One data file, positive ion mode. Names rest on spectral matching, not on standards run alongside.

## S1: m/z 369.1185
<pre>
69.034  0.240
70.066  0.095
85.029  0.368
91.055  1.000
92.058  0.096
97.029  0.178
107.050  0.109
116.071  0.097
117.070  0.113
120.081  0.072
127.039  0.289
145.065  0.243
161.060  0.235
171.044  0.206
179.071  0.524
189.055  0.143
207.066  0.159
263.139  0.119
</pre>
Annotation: Composition C17H21O9+; not identified further. RT 547 s.
Assigned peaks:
- m/z 69.034 C4H5O+
- m/z 85.029 C4H5O2+
- m/z 91.055 C7H7+
- m/z 97.029 C5H5O2+
- m/z 107.050 C7H7O+
- m/z 117.070 C9H9+
- m/z 127.039 C6H7O3+
- m/z 145.065 C10H9O+
- m/z 161.060 C10H9O2+
- m/z 171.044 C11H7O2+
- m/z 179.071 C10H11O3+
- m/z 189.055 C11H9O3+
- m/z 207.066 C11H11O4+

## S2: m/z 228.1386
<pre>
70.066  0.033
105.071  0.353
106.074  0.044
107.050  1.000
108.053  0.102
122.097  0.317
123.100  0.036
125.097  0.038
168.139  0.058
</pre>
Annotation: C15H18NO+; most likely C15H17NO as [M+H]+. No structure assigned. Likely class: Phenols. RT 547 s.
Chance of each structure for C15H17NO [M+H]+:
- 4-[(2-phenylethylamino)methyl]phenol, Oc1ccc(CNCCc2ccccc2)cc1 0.34
- 2-[(2-phenylethylamino)methyl]phenol, Oc1ccccc1CNCCc1ccccc1 0.06
- not listed 0.60
Assigned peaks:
- m/z 105.071 C8H9+
- m/z 107.050 C7H7O+
- m/z 122.097 C8H12N+

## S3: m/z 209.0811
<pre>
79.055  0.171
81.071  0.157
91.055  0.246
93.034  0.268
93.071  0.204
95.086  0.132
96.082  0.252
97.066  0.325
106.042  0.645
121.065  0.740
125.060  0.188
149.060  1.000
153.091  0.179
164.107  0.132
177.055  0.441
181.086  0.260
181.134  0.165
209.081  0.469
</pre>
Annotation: Composition C11H13O4+; not identified further. RT 550 s.
Assigned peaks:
- m/z 79.055 C6H7+
- m/z 81.071 C6H9+
- m/z 91.055 C7H7+
- m/z 93.034 C6H5O+
- m/z 93.071 C7H9+
- m/z 95.086 C7H11+
- m/z 97.066 C6H9O+
- m/z 106.042 C7H6O+•
- m/z 121.065 C8H9O+ (C3H4O3 lost)
- m/z 125.060 C7H9O2+ (C4H4O2 lost)
- m/z 149.060 C9H9O2+ (C2H4O2 lost)
- m/z 153.091 C9H13O2+ (C2O2 lost)
- m/z 177.055 C10H9O3+ (CH4O lost)
- m/z 181.086 C10H13O3+ (CO lost)
- m/z 209.081 C11H13O4+ precursor

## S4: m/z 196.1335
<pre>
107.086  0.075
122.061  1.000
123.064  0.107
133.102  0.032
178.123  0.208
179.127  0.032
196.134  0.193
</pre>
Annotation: Composition C11H18NO2+; not identified further. RT 550 s.
Assigned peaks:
- m/z 107.086 C8H11+ (C3H7NO2 lost)
- m/z 122.061 C7H8NO+ (C4H10O lost)
- m/z 178.123 C11H16NO+ (H2O lost)
- m/z 196.134 C11H18NO2+ precursor

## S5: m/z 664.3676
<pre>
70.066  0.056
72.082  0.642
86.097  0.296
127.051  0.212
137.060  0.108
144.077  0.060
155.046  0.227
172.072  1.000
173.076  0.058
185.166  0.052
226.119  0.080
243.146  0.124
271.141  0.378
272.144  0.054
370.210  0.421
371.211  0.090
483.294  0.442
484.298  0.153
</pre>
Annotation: C31H50N7O9+; most likely C31H49N7O9 as [M+H]+. No structure assigned. Likely class: Carboxylic acids and derivatives. RT 550 s.
Assigned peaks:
- m/z 70.066 C4H8N+
- m/z 72.082 C4H10N+
- m/z 86.097 C5H12N+
- m/z 127.051 C5H7N2O2+
- m/z 137.060 C8H9O2+
- m/z 144.077 C5H10N3O2+
- m/z 155.046 C6H7N2O3+
- m/z 172.072 C6H10N3O3+
- m/z 185.166 C10H21N2O+
- m/z 243.146 C10H19N4O3+
- m/z 483.294 C22H39N6O6+

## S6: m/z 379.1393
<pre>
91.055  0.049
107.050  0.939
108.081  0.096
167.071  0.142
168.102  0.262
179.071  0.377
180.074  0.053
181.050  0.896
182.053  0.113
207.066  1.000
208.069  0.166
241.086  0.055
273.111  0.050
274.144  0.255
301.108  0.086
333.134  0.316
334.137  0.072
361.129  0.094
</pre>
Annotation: C19H23O8+; most likely C19H22O8 as [M+H]+. No structure assigned. RT 553 s.
Assigned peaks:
- m/z 91.055 C7H7+
- m/z 107.050 C7H7O+
- m/z 167.071 C9H11O3+
- m/z 179.071 C10H11O3+
- m/z 181.050 C9H9O4+
- m/z 207.066 C11H11O4+
- m/z 301.108 C17H17O5+ (C2H6O3 lost)
- m/z 333.134 C18H21O6+ (CH2O2 lost)
- m/z 361.129 C19H21O7+ (H2O lost)

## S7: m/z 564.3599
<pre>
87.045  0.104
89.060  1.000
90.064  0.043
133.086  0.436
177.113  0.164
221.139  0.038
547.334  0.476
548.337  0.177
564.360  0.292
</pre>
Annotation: Level 2: dodecaethylene glycol | C24H50O13 | [M+NH4]+ | OCCOCCOCCOCCOCCOCCOCCOCCOCCOCCOCCOCCO. Class: Organic oxygen compounds / Organooxygen compounds. RT 553 s.
Assigned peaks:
- m/z 87.045 C4H7O2+
- m/z 89.060 C4H9O2+
- m/z 133.086 C6H13O3+
- m/z 177.113 C8H17O4+
- m/z 221.139 C10H21O5+
- m/z 547.334 C24H51O13+ (NH3 lost)
- m/z 564.360 C24H54NO13+ precursor

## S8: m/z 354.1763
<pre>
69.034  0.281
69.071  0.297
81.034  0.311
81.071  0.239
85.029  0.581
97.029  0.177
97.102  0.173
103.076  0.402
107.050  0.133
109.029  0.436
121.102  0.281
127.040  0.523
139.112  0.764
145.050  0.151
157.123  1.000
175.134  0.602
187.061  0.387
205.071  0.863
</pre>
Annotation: C14H28NO9+; most likely C14H24O9 as [M+NH4]+. No structure assigned. RT 554 s.
Assigned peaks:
- m/z 69.034 C4H5O+
- m/z 69.071 C5H9+
- m/z 81.034 C5H5O+
- m/z 81.071 C6H9+
- m/z 85.029 C4H5O2+
- m/z 97.029 C5H5O2+
- m/z 97.102 C7H13+
- m/z 103.076 C5H11O2+
- m/z 107.050 C7H7O+
- m/z 109.029 C6H5O2+
- m/z 121.102 C9H13+
- m/z 127.040 C6H7O3+
- m/z 139.112 C9H15O+
- m/z 145.050 C6H9O4+
- m/z 157.123 C9H17O2+
- m/z 175.134 C9H19O3+
- m/z 187.061 C8H11O5+
- m/z 205.071 C8H13O6+

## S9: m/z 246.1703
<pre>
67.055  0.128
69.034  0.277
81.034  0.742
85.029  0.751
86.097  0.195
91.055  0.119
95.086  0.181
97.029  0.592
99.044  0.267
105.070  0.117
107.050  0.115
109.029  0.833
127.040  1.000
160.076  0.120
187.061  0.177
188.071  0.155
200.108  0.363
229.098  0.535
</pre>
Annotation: Composition C12H24NO4+; not identified further. RT 555 s.
Assigned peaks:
- m/z 67.055 C5H7+
- m/z 69.034 C4H5O+
- m/z 81.034 C5H5O+
- m/z 85.029 C4H5O2+
- m/z 86.097 C5H12N+
- m/z 91.055 C7H7+
- m/z 95.086 C7H11+
- m/z 97.029 C5H5O2+
- m/z 99.044 C5H7O2+
- m/z 105.070 C8H9+
- m/z 107.050 C7H7O+
- m/z 109.029 C6H5O2+
- m/z 127.040 C6H7O3+

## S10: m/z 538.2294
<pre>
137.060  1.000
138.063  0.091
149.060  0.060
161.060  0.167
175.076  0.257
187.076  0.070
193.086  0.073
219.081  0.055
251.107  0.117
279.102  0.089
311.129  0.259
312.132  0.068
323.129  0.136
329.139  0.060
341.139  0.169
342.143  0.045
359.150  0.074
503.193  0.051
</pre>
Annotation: Dehydrodiconiferyl alcohol 4-O-beta-D-glucopyranoside, C26H32O11, [M+NH4]+, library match (level 2). SMILES COc1cc(C2Oc3c(OC)cc(C=CCO)cc3C2CO)ccc1OC1OC(CO)C(O)C(O)C1O A positional isomer or stereoisomer could give the same spectrum. Compound class: 2-arylbenzofuran flavonoids. RT 556 s.
Assigned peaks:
- m/z 137.060 C8H9O2+
- m/z 149.060 C9H9O2+
- m/z 161.060 C10H9O2+
- m/z 175.076 C11H11O2+
- m/z 187.076 C12H11O2+
- m/z 193.086 C11H13O3+
- m/z 219.081 C16H11O+
- m/z 251.107 C17H15O2+
- m/z 279.102 C18H15O3+
- m/z 311.129 C19H19O4+
- m/z 341.139 C20H21O5+
- m/z 359.150 C20H23O6+

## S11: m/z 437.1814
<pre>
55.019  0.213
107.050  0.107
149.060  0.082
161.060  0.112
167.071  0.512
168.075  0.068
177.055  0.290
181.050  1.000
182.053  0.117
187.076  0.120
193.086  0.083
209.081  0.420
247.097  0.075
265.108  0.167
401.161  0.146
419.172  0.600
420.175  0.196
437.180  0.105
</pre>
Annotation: C22H29O9+; most likely C22H28O9 as [M+H]+. No structure assigned. Likely class: Dibenzylbutane lignans. RT 556 s.
Chance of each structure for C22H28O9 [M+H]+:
- COc1cc(CC(CO)C(CO)C(=O)c2cc(OC)c(O)c(OC)c2)cc(OC)c1O (in silico) 0.14
- COc1cc(C2OC(c3cc(OC)c(O)c(OC)c3)C(CO)C2CO)cc(OC)c1O 0.06
- not listed 0.80
Assigned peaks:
- m/z 55.019 C3H3O+
- m/z 107.050 C7H7O+
- m/z 149.060 C9H9O2+
- m/z 161.060 C10H9O2+
- m/z 167.071 C9H11O3+
- m/z 177.055 C10H9O3+
- m/z 181.050 C9H9O4+
- m/z 187.076 C12H11O2+
- m/z 193.086 C11H13O3+
- m/z 209.081 C11H13O4+
- m/z 247.097 C14H15O4+
- m/z 265.108 C14H17O5+
- m/z 401.161 C22H25O7+ (2 H2O lost)
- m/z 419.172 C22H27O8+ (H2O lost)
- m/z 437.180 C22H29O9+ precursor

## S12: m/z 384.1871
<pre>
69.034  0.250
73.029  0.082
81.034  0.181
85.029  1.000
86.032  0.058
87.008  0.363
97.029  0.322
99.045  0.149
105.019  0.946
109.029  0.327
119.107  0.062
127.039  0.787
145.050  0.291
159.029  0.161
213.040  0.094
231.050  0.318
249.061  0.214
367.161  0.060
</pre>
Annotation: C15H30NO10+; most likely C15H26O10 as [M+NH4]+. No structure assigned. Likely class: Organooxygen compounds. RT 556 s.
Chance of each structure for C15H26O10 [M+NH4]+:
- CCCCOCCOC1OC(COC(=O)CC(=O)O)C(O)C(O)C1O (in silico) 0.19
- not listed 0.81
Assigned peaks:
- m/z 69.034 C4H5O+
- m/z 73.029 C3H5O2+
- m/z 81.034 C5H5O+
- m/z 85.029 C4H5O2+
- m/z 87.008 C3H3O3+
- m/z 97.029 C5H5O2+
- m/z 99.045 C5H7O2+
- m/z 105.019 C3H5O4+
- m/z 109.029 C6H5O2+
- m/z 119.107 C6H15O2+
- m/z 127.039 C6H7O3+
- m/z 145.050 C6H9O4+
- m/z 159.029 C6H7O5+
- m/z 367.161 C15H27O10+ (NH3 lost)

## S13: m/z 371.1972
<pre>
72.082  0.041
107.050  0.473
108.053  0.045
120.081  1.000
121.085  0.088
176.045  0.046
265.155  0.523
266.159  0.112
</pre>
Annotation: C21H27N2O4+; most likely C21H26N2O4 as [M+H]+. No structure assigned. Likely class: Carboxylic acids and derivatives. RT 557 s.
Assigned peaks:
- m/z 72.082 C4H10N+
- m/z 107.050 C7H7O+
- m/z 120.081 C8H10N+
- m/z 265.155 C14H21N2O3+

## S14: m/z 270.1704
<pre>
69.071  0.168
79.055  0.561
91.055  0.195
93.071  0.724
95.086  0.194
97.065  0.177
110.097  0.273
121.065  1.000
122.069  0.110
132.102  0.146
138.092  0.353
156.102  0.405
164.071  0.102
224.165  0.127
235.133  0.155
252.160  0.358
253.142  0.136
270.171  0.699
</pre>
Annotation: C14H24NO4+; most likely C14H23NO4 as [M+H]+. No structure assigned. RT 557 s.
Assigned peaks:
- m/z 69.071 C5H9+
- m/z 79.055 C6H7+
- m/z 91.055 C7H7+
- m/z 93.071 C7H9+
- m/z 95.086 C7H11+
- m/z 97.065 C6H9O+
- m/z 110.097 C7H12N+
- m/z 121.065 C8H9O+
- m/z 132.102 C6H14NO2+
- m/z 138.092 C8H12NO+
- m/z 156.102 C8H14NO2+
- m/z 224.165 C13H22NO2+ (CH2O2 lost)
- m/z 235.133 C14H19O3+ (H2O + NH3 lost)
- m/z 252.160 C14H22NO3+ (H2O lost)
- m/z 270.171 C14H24NO4+ precursor

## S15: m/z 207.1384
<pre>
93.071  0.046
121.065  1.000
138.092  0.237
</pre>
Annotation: Composition C13H19O2+; not identified further. RT 558 s.
Assigned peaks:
- m/z 93.071 C7H9+
- m/z 121.065 C8H9O+ (C5H10O lost)

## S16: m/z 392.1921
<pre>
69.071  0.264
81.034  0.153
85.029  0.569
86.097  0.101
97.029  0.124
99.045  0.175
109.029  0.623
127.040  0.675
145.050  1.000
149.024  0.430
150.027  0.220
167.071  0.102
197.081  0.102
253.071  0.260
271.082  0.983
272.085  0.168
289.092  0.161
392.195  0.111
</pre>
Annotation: C17H30NO9+; most likely C17H26O9 as [M+NH4]+. No structure assigned. RT 559 s.
Assigned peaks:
- m/z 69.071 C5H9+
- m/z 81.034 C5H5O+
- m/z 85.029 C4H5O2+
- m/z 97.029 C5H5O2+
- m/z 99.045 C5H7O2+
- m/z 109.029 C6H5O2+
- m/z 127.040 C6H7O3+
- m/z 145.050 C6H9O4+
- m/z 149.024 C8H5O3+
- m/z 167.071 C9H11O3+
- m/z 197.081 C10H13O4+
- m/z 289.092 C12H17O8+
- m/z 392.195 C17H30NO9+ precursor

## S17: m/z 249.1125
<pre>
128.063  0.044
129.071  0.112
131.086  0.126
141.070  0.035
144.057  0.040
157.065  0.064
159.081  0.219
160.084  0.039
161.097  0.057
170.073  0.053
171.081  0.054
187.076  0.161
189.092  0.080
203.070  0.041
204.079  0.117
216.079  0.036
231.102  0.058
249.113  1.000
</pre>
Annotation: Composition C14H17O4+; not identified further. RT 559 s.
Assigned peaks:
- m/z 128.063 C10H8+•
- m/z 129.071 C10H9+
- m/z 131.086 C10H11+
- m/z 141.070 C11H9+
- m/z 144.057 C10H8O+•
- m/z 157.065 C11H9O+ (C3H8O3 lost)
- m/z 159.081 C11H11O+ (C3H6O3 lost)
- m/z 161.097 C11H13O+ (C3H4O3 lost)
- m/z 170.073 C12H10O+•
- m/z 171.081 C12H11O+ (C2H6O3 lost)
- m/z 187.076 C12H11O2+ (C2H6O2 lost)
- m/z 189.092 C12H13O2+ (C2H4O2 lost)
- m/z 203.070 C12H11O3+ (C2H6O lost)
- m/z 204.079 C12H12O3+•
- m/z 216.079 C13H12O3+•
- m/z 231.102 C14H15O3+ (H2O lost)
- m/z 249.113 C14H17O4+ precursor

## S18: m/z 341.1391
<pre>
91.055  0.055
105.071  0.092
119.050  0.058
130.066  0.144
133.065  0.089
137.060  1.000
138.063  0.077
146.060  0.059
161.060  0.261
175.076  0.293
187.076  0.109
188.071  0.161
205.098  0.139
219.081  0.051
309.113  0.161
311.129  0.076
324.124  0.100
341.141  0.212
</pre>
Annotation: Composition C20H21O5+; not identified further. RT 559 s.
Assigned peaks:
- m/z 91.055 C7H7+
- m/z 105.071 C8H9+
- m/z 119.050 C8H7O+
- m/z 133.065 C9H9O+
- m/z 137.060 C8H9O2+
- m/z 161.060 C10H9O2+
- m/z 175.076 C11H11O2+
- m/z 187.076 C12H11O2+
- m/z 219.081 C16H11O+
- m/z 311.129 C19H19O4+ (CH2O lost)
- m/z 341.141 C20H21O5+ precursor

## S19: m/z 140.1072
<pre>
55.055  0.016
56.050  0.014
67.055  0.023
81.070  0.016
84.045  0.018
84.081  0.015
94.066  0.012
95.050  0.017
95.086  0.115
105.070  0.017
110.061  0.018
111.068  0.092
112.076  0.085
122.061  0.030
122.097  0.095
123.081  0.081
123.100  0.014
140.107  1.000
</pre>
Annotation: Composition C8H14NO+; not identified further. RT 559 s.
Assigned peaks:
- m/z 55.055 C4H7+ (C4H7NO lost)
- m/z 56.050 C3H6N+ (C5H8O lost)
- m/z 67.055 C5H7+ (C3H7NO lost)
- m/z 81.070 C6H9+ (C2H5NO lost)
- m/z 84.045 C4H6NO+ (C4H8 lost)
- m/z 84.081 C5H10N+ (C3H4O lost)
- m/z 94.066 C6H8N+ (C2H6O lost)
- m/z 95.050 C6H7O+ (C2H7N lost)
- m/z 95.086 C7H11+ (CH3NO lost)
- m/z 105.070 C8H9+ (H2O + NH3 lost)
- m/z 110.061 C6H8NO+ (C2H6 lost)
- m/z 112.076 C6H10NO+ (C2H4 lost)
- m/z 122.097 C8H12N+ (H2O lost)
- m/z 123.081 C8H11O+ (NH3 lost)
- m/z 140.107 C8H14NO+ precursor

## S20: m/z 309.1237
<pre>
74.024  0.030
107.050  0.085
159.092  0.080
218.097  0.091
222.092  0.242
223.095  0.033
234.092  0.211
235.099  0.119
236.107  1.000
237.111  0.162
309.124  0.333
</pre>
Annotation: Putatively 1-(4-hydroxyphenyl)-2,3,4,9-tetrahydro-1H-beta-carboline-3-carboxylic acid (C18H16N2O3, [M+H]+): O=C(O)C1Cc2c([nH]c3ccccc23)C(c2ccc(O)cc2)N1. Class: Alkaloids and derivatives / Harmala alkaloids. RT 560 s.
Assigned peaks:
- m/z 74.024 C2H4NO2+
- m/z 107.050 C7H7O+
- m/z 159.092 C10H11N2+ tryptophan immonium
- m/z 218.097 C16H12N+ (C2H5NO3 lost)
- m/z 222.092 C15H12NO+ (C3H5NO2 lost)
- m/z 234.092 C16H12NO+ (C2H5NO2 lost)
- m/z 236.107 C16H14NO+ (C2H3NO2 lost)
- m/z 309.124 C18H17N2O3+ precursor

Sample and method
Organism or sample type: Cyrtopodium glutiniferum
Mass spectrometer: Q Exactive Plus
Preparation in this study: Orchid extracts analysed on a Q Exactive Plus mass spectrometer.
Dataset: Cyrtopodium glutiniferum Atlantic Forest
